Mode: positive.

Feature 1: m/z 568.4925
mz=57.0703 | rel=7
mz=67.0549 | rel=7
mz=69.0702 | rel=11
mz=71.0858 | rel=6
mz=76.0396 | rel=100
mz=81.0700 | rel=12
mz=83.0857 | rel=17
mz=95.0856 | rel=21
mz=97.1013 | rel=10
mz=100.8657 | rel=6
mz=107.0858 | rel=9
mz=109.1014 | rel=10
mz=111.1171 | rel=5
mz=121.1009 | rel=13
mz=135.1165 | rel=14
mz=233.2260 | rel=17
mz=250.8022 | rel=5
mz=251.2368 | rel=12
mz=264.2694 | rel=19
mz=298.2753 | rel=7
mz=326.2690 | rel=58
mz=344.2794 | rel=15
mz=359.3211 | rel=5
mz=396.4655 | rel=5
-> Likely formula C34H65NO5 ([M+H]+, ion C34H66NO5+). Likely class: Carboxylic acids and derivatives. Retention 8.1 min.
Fragment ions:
  m/z 344.2794 C19H38NO4+
  m/z 326.2690 C19H36NO3+
  m/z 264.2694 C18H34N+
  m/z 251.2368 C17H31O+
  m/z 233.2260 C17H29+
  m/z 135.1165 C10H15+
  m/z 121.1009 C9H13+
  m/z 111.1171 C8H15+
  m/z 109.1014 C8H13+
  m/z 107.0858 C8H11+
  m/z 97.1013 C7H13+
  m/z 95.0856 C7H11+
  m/z 83.0857 C6H11+
  m/z 81.0700 C6H9+
  m/z 76.0396 C2H6NO2+
  m/z 71.0858 C5H11+
  m/z 69.0702 C5H9+
  m/z 67.0549 C5H7+
  m/z 57.0703 C4H9+
Ranked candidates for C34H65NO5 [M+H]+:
  0.48 CC(C)CCCCCCCCCCCC(=O)OC(CCCCCCCCCCCC(C)C)CC(=O)NCC(=O)O
  0.52 something else

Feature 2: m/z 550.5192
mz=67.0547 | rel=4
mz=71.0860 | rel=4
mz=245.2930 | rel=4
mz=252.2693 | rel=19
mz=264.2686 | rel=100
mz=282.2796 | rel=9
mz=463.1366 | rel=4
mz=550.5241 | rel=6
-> Head-group and chain ions give ceramide: Cer 18:1;O2/17:1, C35H67NO3, [M+H]+. Retention 8.1 min.
Fragment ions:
  m/z 550.5241 C35H68NO3+ precursor
  m/z 282.2796 C18H36NO+
  m/z 264.2686 C18H34N+
  m/z 252.2693 C17H34N+
  m/z 71.0860 C5H11+
  m/z 67.0547 C5H7+

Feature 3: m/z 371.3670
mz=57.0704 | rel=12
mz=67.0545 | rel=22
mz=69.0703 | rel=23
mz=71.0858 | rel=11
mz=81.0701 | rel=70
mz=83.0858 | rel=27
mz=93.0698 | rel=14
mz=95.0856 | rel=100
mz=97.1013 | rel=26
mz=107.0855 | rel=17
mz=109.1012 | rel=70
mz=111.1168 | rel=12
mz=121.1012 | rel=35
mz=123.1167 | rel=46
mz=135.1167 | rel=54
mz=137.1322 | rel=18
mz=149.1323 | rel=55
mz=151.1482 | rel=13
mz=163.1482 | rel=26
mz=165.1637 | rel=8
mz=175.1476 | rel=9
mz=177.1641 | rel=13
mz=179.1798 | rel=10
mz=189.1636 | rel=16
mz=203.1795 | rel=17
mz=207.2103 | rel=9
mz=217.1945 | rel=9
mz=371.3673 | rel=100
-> The ion is C27H47+. Likely class: Steroids and steroid derivatives. Retention 8.1 min.
Fragment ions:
  m/z 371.3673 C27H47+ precursor
  m/z 217.1945 C16H25+
  m/z 207.2103 C15H27+
  m/z 203.1795 C15H23+
  m/z 189.1636 C14H21+
  m/z 179.1798 C13H23+
  m/z 177.1641 C13H21+
  m/z 175.1476 C13H19+
  m/z 165.1637 C12H21+
  m/z 163.1482 C12H19+
  m/z 151.1482 C11H19+
  m/z 149.1323 C11H17+
  m/z 137.1322 C10H17+
  m/z 135.1167 C10H15+
  m/z 123.1167 C9H15+
  m/z 121.1012 C9H13+
  m/z 111.1168 C8H15+
  m/z 109.1012 C8H13+
  m/z 107.0855 C8H11+
  m/z 97.1013 C7H13+
  m/z 95.0856 C7H11+
  m/z 93.0698 C7H9+
  m/z 83.0858 C6H11+
  m/z 81.0701 C6H9+
  m/z 71.0858 C5H11+
  m/z 69.0703 C5H9+
  m/z 67.0545 C5H7+
  m/z 57.0704 C4H9+

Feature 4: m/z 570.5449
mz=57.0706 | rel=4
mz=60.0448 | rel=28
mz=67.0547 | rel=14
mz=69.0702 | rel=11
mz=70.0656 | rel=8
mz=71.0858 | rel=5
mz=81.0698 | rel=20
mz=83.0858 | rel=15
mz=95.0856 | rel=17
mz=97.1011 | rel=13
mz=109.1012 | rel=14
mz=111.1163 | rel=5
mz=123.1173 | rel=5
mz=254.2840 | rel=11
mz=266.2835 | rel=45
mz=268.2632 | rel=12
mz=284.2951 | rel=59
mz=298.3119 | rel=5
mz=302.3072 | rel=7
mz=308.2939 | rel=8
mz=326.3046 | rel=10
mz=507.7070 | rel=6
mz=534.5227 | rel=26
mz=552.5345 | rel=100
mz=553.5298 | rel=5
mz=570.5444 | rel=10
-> Likely formula C35H71NO4 ([M+H]+, ion C35H72NO4+). Retention 8.4 min.
Fragment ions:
  m/z 570.5444 C35H72NO4+ precursor
  m/z 552.5345 C35H70NO3+ loss of H2O
  m/z 326.3046 C20H40NO2+
  m/z 284.2951 C18H38NO+
  m/z 268.2632 C17H34NO+
  m/z 266.2835 C18H36N+
  m/z 254.2840 C17H36N+
  m/z 123.1173 C9H15+
  m/z 111.1163 C8H15+
  m/z 109.1012 C8H13+
  m/z 97.1011 C7H13+
  m/z 95.0856 C7H11+
  m/z 83.0858 C6H11+
  m/z 81.0698 C6H9+
  m/z 71.0858 C5H11+
  m/z 70.0656 C4H8N+
  m/z 69.0702 C5H9+
  m/z 67.0547 C5H7+
  m/z 60.0448 C2H6NO+
  m/z 57.0706 C4H9+

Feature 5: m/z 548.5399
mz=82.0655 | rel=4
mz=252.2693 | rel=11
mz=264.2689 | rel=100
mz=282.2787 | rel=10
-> Head-group and chain ions give ceramide: Cer 18:1;O2/18:0, C36H71NO3, [M+H-H2O]+. Double-bond positions are not determined. Retention 9.1 min.
Fragment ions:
  m/z 282.2787 C18H36NO+
  m/z 264.2689 C18H34N+
  m/z 252.2693 C17H34N+
  m/z 82.0655 C5H8N+

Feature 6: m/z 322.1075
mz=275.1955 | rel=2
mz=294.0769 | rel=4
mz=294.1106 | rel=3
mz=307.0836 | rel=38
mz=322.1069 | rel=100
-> The ion is C19H16NO4+. Retention 10.2 min.
Fragment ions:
  m/z 322.1069 C19H16NO4+ precursor
  m/z 307.0836 C18H13NO4+•
  m/z 294.0769 C17H12NO4+ loss of C2H4

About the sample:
Organism: Homo sapiens
MS platform: Q Exactive
Study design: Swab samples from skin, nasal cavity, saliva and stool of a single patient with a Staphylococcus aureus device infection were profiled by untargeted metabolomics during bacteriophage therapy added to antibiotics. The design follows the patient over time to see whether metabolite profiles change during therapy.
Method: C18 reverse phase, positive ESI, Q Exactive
Extract: ethanol-water (9:1)
Material: feces swab
Time: day 21
Clinical group: Staphylococcus aureus device infection
Treatment: bacteriophage therapy with antibiotics
Title: Bacteriophage
